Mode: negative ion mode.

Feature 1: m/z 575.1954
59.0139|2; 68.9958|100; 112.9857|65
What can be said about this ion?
Ion formula C23H36NaO15-; adduct and structure open. This ion alone may not settle the call. RT 7.0 min. Energy setting: 60.
Fragment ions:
  68.9958 CH2NaO2-
  112.9857 C2H2NaO4-

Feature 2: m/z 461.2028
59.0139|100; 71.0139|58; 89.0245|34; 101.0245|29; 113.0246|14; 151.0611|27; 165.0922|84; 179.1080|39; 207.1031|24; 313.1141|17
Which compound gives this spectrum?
Ion formula C21H33O11-; adduct and structure open. RT 7.0 min. Energy setting: 60.
Fragment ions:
  59.0139 C2H3O2-
  71.0139 C3H3O2-
  89.0245 C3H5O3-
  101.0245 C4H5O3-
  113.0246 C5H5O3-
  151.0611 C5H11O5-
  165.0922 C10H13O2-
  179.1080 C11H15O2-
  207.1031 C12H15O3-
  313.1141 C11H21O10-

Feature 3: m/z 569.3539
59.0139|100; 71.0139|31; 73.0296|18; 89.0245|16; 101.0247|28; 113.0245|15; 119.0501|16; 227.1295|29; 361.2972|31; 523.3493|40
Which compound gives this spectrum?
Ion formula C27H53O12-; adduct and structure open. RT 7.1 min. Energy setting: 60.
Fragment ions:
  59.0139 C2H3O2-
  71.0139 C3H3O2-
  73.0296 C3H5O2-
  89.0245 C3H5O3-
  101.0247 C4H5O3-
  113.0245 C5H5O3-
  119.0501 C8H7O-
  227.1295 C12H19O4-
  361.2972 C20H41O5-
  523.3493 C26H51O10- (CH2O2 lost)

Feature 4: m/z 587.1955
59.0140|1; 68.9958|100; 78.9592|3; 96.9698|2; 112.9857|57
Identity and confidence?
Ion formula C24H36NaO15-; adduct and structure open. This ion alone may not settle the call. RT 7.1 min. Energy setting: 60.
Fragment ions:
  68.9958 CH2NaO2-
  112.9857 C2H2NaO4-

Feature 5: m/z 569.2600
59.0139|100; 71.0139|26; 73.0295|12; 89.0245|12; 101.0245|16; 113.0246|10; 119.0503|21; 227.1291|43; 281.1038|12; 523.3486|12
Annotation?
Likely formula C28H42O12 ([M-H]-, ion C28H41O12-). RT 7.1 min. Energy setting: 60.
Fragment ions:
  59.0139 C2H3O2-
  71.0139 C3H3O2-
  73.0295 C3H5O2-
  89.0245 C3H5O3-
  101.0245 C4H5O3-
  113.0246 C5H5O3-
  119.0503 C8H7O-
  227.1291 C12H19O4-
  281.1038 C14H17O6-

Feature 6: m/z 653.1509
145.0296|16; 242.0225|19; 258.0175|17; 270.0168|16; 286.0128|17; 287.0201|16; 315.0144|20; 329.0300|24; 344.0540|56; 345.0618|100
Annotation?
Likely formula C32H30O15 ([M-H]-, ion C32H29O15-). Likely class: Flavonoids. RT 7.1 min. Energy setting: 60.
Fragment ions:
  145.0296 C9H5O2-
  329.0300 C16H9O8-
  344.0540 C17H12O8-•
  345.0618 C17H13O8-
Possible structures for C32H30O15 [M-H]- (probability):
  COc1cc(-c2oc3cc(O)cc(O)c3c(=O)c2OC2OC(CO)C(OC(=O)C=Cc3ccc(O)cc3)C(O)C2O)cc(OC)c1O 9%
  COc1cc(-c2oc3cc(O)cc(O)c3c(=O)c2OC2OC(COC(=O)C=Cc3ccc(O)cc3)C(O)C(O)C2O)cc(OC)c1O (in silico) 8%
  other 83%

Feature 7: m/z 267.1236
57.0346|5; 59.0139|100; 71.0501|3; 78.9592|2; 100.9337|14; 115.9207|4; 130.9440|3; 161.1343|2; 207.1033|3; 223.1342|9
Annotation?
Likely formula C14H20O5 ([M-H]-, ion C14H19O5-). RT 7.1 min. Energy setting: 60.
Fragment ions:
  57.0346 C3H5O-
  59.0139 C2H3O2-
  223.1342 C13H19O3- (CO2 lost)

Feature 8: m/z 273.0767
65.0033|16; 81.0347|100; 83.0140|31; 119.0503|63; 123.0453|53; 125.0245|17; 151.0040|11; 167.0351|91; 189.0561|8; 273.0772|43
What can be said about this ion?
[M-H]-, C15H14O5, O=C(CCc1ccc(O)cc1)c1c(O)cc(O)cc1O, phloretin [level 2]. Class: Linear 1,3-diarylpropanoids. RT 7.1 min. Energy setting: 60.
Fragment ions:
  65.0033 C4HO-
  81.0347 C5H5O-
  83.0140 C4H3O2-
  119.0503 C8H7O- (*CCc1ccc(O)cc1)
  123.0453 C7H7O2-
  125.0245 C6H5O3- (*c1c(O)cc(O)cc1O)
  167.0351 C8H7O4- (*CC(=O)c1c(O)cc(O)cc1O)
  189.0561 C11H9O3- (C4H4O2 lost)
  273.0772 C15H13O5- precursor

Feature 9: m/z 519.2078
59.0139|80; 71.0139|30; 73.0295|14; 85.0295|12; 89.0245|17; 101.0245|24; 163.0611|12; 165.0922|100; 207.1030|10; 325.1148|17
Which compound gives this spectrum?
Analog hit: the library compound | CC(CCc1ccc(O)cc1)OC1OC(COC2OCC(O)(CO)C2O)C(O)C(O)C1O | [M+HCOO]- | delta +14.0157 | +CH2. Likely C22H34O11, observed as [M+HCOO]-. The link is tentative. RT 7.1 min. Energy setting: 60.
Fragment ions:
  59.0139 C2H3O2-
  71.0139 C3H3O2-
  73.0295 C3H5O2-
  85.0295 C4H5O2-
  89.0245 C3H5O3-
  101.0245 C4H5O3-
  165.0922 C10H13O2-

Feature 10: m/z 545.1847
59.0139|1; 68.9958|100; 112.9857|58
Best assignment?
Ion formula C22H34NaO14-; adduct and structure open. This ion alone may not settle the call. RT 7.1 min. Energy setting: 60.
Fragment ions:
  68.9958 CH2NaO2-
  112.9857 C2H2NaO4-

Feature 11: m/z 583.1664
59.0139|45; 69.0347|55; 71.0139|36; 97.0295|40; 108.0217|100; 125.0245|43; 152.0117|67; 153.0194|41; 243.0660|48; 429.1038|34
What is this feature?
Likely formula C25H30O13 ([M+HCOO]-, ion C26H31O15-). RT 7.1 min. Energy setting: 60.
Fragment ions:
  59.0139 C2H3O2-
  69.0347 C4H5O-
  71.0139 C3H3O2-
  97.0295 C5H5O2-
  108.0217 C6H4O2-•
  125.0245 C6H5O3-
  152.0117 C7H4O4-•
  153.0194 C7H5O4-
  243.0660 C14H11O4-
  429.1038 C18H21O12-
Possible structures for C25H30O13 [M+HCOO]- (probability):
  O=C(OCc1ccccc1)c1cc(O)ccc1OC1OC(COC2OCC(O)C(O)C2O)C(O)C(O)C1O (in silico) 15%
  other 85%

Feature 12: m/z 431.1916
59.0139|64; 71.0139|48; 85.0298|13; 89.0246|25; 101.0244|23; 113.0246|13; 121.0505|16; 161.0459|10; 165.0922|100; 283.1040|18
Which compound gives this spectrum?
Ion formula C20H31O10-; adduct and structure open. Likely class: Fatty Acyls. RT 7.1 min. Energy setting: 60.
Fragment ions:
  59.0139 C2H3O2-
  71.0139 C3H3O2-
  85.0298 C4H5O2-
  89.0246 C3H5O3-
  101.0244 C4H5O3-
  113.0246 C5H5O3-
  121.0505 C4H9O4-
  161.0459 C6H9O5-
  165.0922 C10H13O2-
  283.1040 C10H19O9-

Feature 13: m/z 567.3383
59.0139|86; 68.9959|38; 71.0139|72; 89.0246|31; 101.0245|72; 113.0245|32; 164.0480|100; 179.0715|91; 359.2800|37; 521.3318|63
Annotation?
Ion formula C27H51O12-; adduct and structure open. RT 7.2 min. Energy setting: 60.
Fragment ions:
  59.0139 C2H3O2-
  71.0139 C3H3O2-
  89.0246 C3H5O3-
  101.0245 C4H5O3-
  113.0245 C5H5O3-
  164.0480 C9H8O3-•
  179.0715 C10H11O3-
  359.2800 C20H39O5-

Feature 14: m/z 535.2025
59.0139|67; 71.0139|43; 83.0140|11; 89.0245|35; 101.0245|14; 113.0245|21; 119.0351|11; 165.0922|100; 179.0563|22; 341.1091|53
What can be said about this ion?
Ion formula C23H35O14-; adduct and structure open. RT 7.2 min. Energy setting: 60.
Fragment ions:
  59.0139 C2H3O2-
  71.0139 C3H3O2-
  83.0140 C4H3O2-
  89.0245 C3H5O3-
  101.0245 C4H5O3-
  113.0245 C5H5O3-
  119.0351 C4H7O4-
  165.0922 C10H13O2-
  179.0563 C6H11O6-
  341.1091 C12H21O11-

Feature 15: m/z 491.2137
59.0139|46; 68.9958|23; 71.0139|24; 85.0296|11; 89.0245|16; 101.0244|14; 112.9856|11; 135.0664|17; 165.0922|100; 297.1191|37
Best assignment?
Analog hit: a known compound | CC(CCc1ccc(O)cc1)OC1OC(COC2OCC(O)(CO)C2O)C(O)C(O)C1O | [M+HCOO]- | delta -13.9793 | +H2 -O. Formula C21H34O10, [M+HCOO]-. The link is tentative. RT 7.2 min. Energy setting: 60.
Fragment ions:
  59.0139 C2H3O2-
  71.0139 C3H3O2-
  85.0296 C4H5O2-
  89.0245 C3H5O3-
  101.0244 C4H5O3-
  165.0922 C10H13O2-

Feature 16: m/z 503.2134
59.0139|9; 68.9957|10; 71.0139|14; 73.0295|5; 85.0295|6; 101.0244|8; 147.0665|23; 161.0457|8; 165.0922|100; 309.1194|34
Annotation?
Ion formula C23H35O12-; adduct and structure open. RT 7.2 min. Energy setting: 60.
Fragment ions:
  59.0139 C2H3O2-
  71.0139 C3H3O2-
  73.0295 C3H5O2-
  85.0295 C4H5O2-
  101.0244 C4H5O3-
  147.0665 C6H11O4-
  161.0457 C6H9O5-
  165.0922 C10H13O2-
  309.1194 C12H21O9-

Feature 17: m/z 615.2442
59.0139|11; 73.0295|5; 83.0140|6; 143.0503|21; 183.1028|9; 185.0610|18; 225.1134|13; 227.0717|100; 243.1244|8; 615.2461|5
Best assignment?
Ion formula probably C32H39O12-. RT 7.2 min. Energy setting: 60.
Fragment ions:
  59.0139 C2H3O2-
  73.0295 C3H5O2-
  83.0140 C4H3O2-
  143.0503 C10H7O-
  183.1028 C10H15O3-
  185.0610 C12H9O2-
  225.1134 C12H17O4-
  227.0717 C14H11O3-
  243.1244 C12H19O5-
  615.2461 C32H39O12- precursor

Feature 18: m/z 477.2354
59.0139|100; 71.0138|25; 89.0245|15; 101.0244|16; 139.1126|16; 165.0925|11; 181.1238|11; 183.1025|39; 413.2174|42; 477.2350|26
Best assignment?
Ion formula C22H37O11-; adduct and structure open. RT 7.2 min. Energy setting: 60.
Fragment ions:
  59.0139 C2H3O2-
  71.0138 C3H3O2-
  89.0245 C3H5O3-
  101.0244 C4H5O3-
  139.1126 C9H15O-
  165.0925 C10H13O2-
  181.1238 C11H17O2-
  183.1025 C10H15O3-
  413.2174 C21H33O8- (CH2O2 + H2O lost)
  477.2350 C22H37O11- precursor

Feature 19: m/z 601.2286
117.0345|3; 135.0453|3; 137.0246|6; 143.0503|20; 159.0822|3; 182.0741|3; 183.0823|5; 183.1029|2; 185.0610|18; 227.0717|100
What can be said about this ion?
Ion formula C31H37O12-; adduct and structure open. Likely class: Stilbenes. RT 7.2 min. Energy setting: 60.
Fragment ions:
  137.0246 C7H5O3-
  143.0503 C10H7O-
  183.0823 C13H11O-
  185.0610 C12H9O2-
  227.0717 C14H11O3-

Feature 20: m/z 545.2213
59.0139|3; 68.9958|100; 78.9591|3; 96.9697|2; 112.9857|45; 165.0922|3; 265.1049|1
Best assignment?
Ion formula C23H38NaO13-; adduct and structure open. This ion alone may not settle the call. RT 7.2 min. Energy setting: 60.
Fragment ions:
  68.9958 CH2NaO2-
  112.9857 C2H2NaO4-

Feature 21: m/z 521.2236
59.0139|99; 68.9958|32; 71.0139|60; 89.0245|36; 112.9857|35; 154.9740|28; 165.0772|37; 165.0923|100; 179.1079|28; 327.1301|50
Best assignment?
Ion formula C23H37O13-; adduct and structure open. RT 7.2 min. Energy setting: 60.
Fragment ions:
  59.0139 C2H3O2-
  71.0139 C3H3O2-
  89.0245 C3H5O3-
  165.0772 C6H13O5-
  165.0923 C10H13O2-
  179.1079 C11H15O2-
  327.1301 C12H23O10-

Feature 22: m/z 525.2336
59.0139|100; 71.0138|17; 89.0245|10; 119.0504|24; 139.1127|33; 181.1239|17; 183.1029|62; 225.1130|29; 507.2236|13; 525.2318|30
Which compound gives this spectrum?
Likely formula C26H38O11 ([M-H]-, ion C26H37O11-). RT 7.3 min. Energy setting: 60.
Fragment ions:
  59.0139 C2H3O2-
  71.0138 C3H3O2-
  89.0245 C3H5O3-
  119.0504 C8H7O-
  139.1127 C9H15O-
  181.1239 C11H17O2-
  183.1029 C10H15O3-
  225.1130 C12H17O4-
  507.2236 C26H35O10- (H2O lost)
  525.2318 C26H37O11- precursor

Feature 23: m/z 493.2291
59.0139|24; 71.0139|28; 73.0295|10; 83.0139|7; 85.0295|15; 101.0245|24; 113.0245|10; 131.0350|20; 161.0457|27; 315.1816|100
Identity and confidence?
Ion formula C22H37O12-; adduct and structure open. Likely class: Prenol lipids. RT 7.3 min. Energy setting: 60.
Fragment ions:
  59.0139 C2H3O2-
  71.0139 C3H3O2-
  73.0295 C3H5O2-
  83.0139 C4H3O2-
  85.0295 C4H5O2-
  101.0245 C4H5O3-
  113.0245 C5H5O3-
  131.0350 C5H7O4-
  161.0457 C6H9O5-
  315.1816 C16H27O6-

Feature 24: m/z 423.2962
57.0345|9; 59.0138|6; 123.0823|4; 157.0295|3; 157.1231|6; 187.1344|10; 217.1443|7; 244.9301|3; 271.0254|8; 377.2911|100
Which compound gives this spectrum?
Ion formula C21H43O8-; adduct and structure open. RT 7.3 min. Energy setting: 60.
Fragment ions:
  57.0345 C3H5O-
  59.0138 C2H3O2-
  157.1231 C9H17O2-
  187.1344 C10H19O3-
  217.1443 C11H21O4-
  377.2911 C20H41O6- (CH2O2 lost)

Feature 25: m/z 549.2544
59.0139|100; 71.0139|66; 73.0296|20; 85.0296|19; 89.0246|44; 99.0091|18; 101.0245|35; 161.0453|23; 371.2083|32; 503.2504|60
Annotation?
Level 3: related to the [M+HCOO]- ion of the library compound, CC1(C)C2CC=C(COC3OC(COC4OCC(O)(CO)C4O)C(O)C(O)C3O)C1C2, with +C3H6O (+58.0419 Da). Likely C24H40O11, observed as [M+HCOO]-. The link is tentative. RT 7.3 min. Energy setting: 60.
Fragment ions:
  59.0139 C2H3O2-
  71.0139 C3H3O2-
  73.0296 C3H5O2-
  85.0296 C4H5O2-
  89.0246 C3H5O3-
  99.0091 C4H3O3-
  101.0245 C4H5O3-
  161.0453 C6H9O5-
  371.2083 C19H31O7-
  503.2504 C24H39O11- (CH2O2 lost)

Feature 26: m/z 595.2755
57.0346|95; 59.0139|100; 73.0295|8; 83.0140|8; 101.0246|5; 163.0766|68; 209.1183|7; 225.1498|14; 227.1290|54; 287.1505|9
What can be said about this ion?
Likely formula C30H44O12 ([M-H]-, ion C30H43O12-). RT 7.3 min. Energy setting: 60.
Fragment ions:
  57.0346 C3H5O-
  59.0139 C2H3O2-
  73.0295 C3H5O2-
  83.0140 C4H3O2-
  101.0246 C4H5O3-
  163.0766 C10H11O2-
  209.1183 C12H17O3-
  225.1498 C13H21O3-
  227.1290 C12H19O4-
  287.1505 C14H23O6-

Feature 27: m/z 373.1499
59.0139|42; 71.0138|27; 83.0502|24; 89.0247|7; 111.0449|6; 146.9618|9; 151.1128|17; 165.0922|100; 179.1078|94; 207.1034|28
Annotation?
Ion formula C17H25O9-; adduct and structure open. RT 7.3 min. Energy setting: 60.
Fragment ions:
  59.0139 C2H3O2-
  71.0138 C3H3O2-
  83.0502 C5H7O-
  89.0247 C3H5O3-
  111.0449 C6H7O2-
  151.1128 C10H15O-
  165.0922 C10H13O2-
  179.1078 C11H15O2-
  207.1034 C12H15O3-

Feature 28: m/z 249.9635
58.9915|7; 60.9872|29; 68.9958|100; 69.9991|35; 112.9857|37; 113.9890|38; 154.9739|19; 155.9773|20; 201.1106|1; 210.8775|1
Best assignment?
No confident match or formula. RT 7.4 min. Energy setting: 60.

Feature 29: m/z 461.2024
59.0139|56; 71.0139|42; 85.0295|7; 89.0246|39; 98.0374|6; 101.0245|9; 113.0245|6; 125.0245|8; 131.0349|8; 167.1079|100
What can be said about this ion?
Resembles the [M-H]- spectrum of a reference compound (CC(CCc1ccc(O)cc1)OC1OC(COC2OCC(O)(CO)C2O)C(O)C(O)C1O, m/z 459.1872); the precursor differs by +H2. So [M-H]- of C21H34O11. Treat the relationship as a lead only. RT 7.4 min. Energy setting: 60.
Fragment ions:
  59.0139 C2H3O2-
  71.0139 C3H3O2-
  85.0295 C4H5O2-
  89.0246 C3H5O3-
  101.0245 C4H5O3-
  113.0245 C5H5O3-
  125.0245 C6H5O3-
  131.0349 C5H7O4-
  167.1079 C10H15O2-

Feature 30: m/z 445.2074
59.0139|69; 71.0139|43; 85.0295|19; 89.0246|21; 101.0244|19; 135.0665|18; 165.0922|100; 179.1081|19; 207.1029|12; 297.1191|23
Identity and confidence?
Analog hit: a known compound | CC(CCc1ccc(O)cc1)OC1OC(COC2OCC(O)(CO)C2O)C(O)C(O)C1O | [M-H]- | delta -13.9793 | +H2 -O. Ion C21H33O10-, neutral C21H34O10. The formula is firmer than the structure. RT 7.4 min. Energy setting: 60.
Fragment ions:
  59.0139 C2H3O2-
  71.0139 C3H3O2-
  85.0295 C4H5O2-
  89.0246 C3H5O3-
  101.0244 C4H5O3-
  165.0922 C10H13O2-

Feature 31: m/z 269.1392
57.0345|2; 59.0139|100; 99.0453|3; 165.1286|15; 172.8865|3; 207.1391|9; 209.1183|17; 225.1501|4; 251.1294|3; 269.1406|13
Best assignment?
Ion formula C14H21O5-; adduct and structure open. RT 7.4 min. Energy setting: 60.
Fragment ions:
  59.0139 C2H3O2-
  165.1286 C11H17O-
  207.1391 C13H19O2- (CH2O3 lost)
  209.1183 C12H17O3- (C2H4O2 lost)
  225.1501 C13H21O3- (CO2 lost)
  269.1406 C14H21O5- precursor

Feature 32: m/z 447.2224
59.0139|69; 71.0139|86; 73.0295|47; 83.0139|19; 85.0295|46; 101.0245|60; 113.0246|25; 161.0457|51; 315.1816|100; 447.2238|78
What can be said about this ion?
Ion formula C21H35O10-; adduct and structure open. Likely class: Prenol lipids. RT 7.4 min. Energy setting: 60.
Fragment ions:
  59.0139 C2H3O2-
  71.0139 C3H3O2-
  73.0295 C3H5O2-
  83.0139 C4H3O2-
  85.0295 C4H5O2-
  101.0245 C4H5O3-
  113.0246 C5H5O3-
  161.0457 C6H9O5-
  315.1816 C16H27O6-
  447.2238 C21H35O10- precursor

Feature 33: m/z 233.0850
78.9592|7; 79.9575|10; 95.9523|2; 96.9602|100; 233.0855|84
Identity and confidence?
Likely formula C10H18O4S ([M-H]-, ion C10H17O4S-). RT 7.5 min. Energy setting: 60.
Fragment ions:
  96.9602 HO4S-
  233.0855 C10H17O4S- precursor

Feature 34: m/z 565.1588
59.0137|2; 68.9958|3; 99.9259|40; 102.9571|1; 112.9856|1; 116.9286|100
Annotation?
No annotation. RT 7.5 min. Energy setting: 60.

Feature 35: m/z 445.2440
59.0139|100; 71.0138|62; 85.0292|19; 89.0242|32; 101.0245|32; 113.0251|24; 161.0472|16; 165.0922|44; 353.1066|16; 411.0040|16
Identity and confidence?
Ion formula C22H37O9-; adduct and structure open. RT 7.5 min. Energy setting: 60.
Fragment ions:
  59.0139 C2H3O2-
  71.0138 C3H3O2-
  85.0292 C4H5O2-
  89.0242 C3H5O3-
  101.0245 C4H5O3-
  113.0251 C5H5O3-
  165.0922 C10H13O2-

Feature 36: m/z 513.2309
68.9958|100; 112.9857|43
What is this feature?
Ion formula C23H38NaO11-; adduct and structure open. This ion alone may not settle the call. RT 7.5 min. Energy setting: 60.
Fragment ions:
  68.9958 CH2NaO2-
  112.9857 C2H2NaO4-

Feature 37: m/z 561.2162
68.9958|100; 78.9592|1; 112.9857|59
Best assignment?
Ion formula C23H38NaO14-; adduct and structure open. This ion alone may not settle the call. RT 7.5 min. Energy setting: 60.
Fragment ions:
  68.9958 CH2NaO2-
  112.9857 C2H2NaO4-

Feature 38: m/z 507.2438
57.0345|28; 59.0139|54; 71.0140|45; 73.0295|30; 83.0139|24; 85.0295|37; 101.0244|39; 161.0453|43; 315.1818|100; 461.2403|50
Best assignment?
Ion formula C23H39O12-; adduct and structure open. Likely class: Prenol lipids. RT 7.6 min. Energy setting: 60.
Fragment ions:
  57.0345 C3H5O-
  59.0139 C2H3O2-
  71.0140 C3H3O2-
  73.0295 C3H5O2-
  83.0139 C4H3O2-
  85.0295 C4H5O2-
  101.0244 C4H5O3-
  161.0453 C6H9O5-
  315.1818 C16H27O6-
  461.2403 C22H37O10- (CH2O2 lost)

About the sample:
Species: Quercus ilex
Mass spectrometer: Thermo Q Exactive Orbitrap
Preparation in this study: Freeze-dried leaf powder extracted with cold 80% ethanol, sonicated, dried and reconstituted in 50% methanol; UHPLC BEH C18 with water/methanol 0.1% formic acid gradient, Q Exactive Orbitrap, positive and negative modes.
Sample metadata: method: negative mode; time: day 12; treatment: control (watered, not inoculated); material: leaf; chromatography: Reversed phase; ACQUITY UPLC BEH C18 (100 x 2.1mm,1.7um)
Dataset: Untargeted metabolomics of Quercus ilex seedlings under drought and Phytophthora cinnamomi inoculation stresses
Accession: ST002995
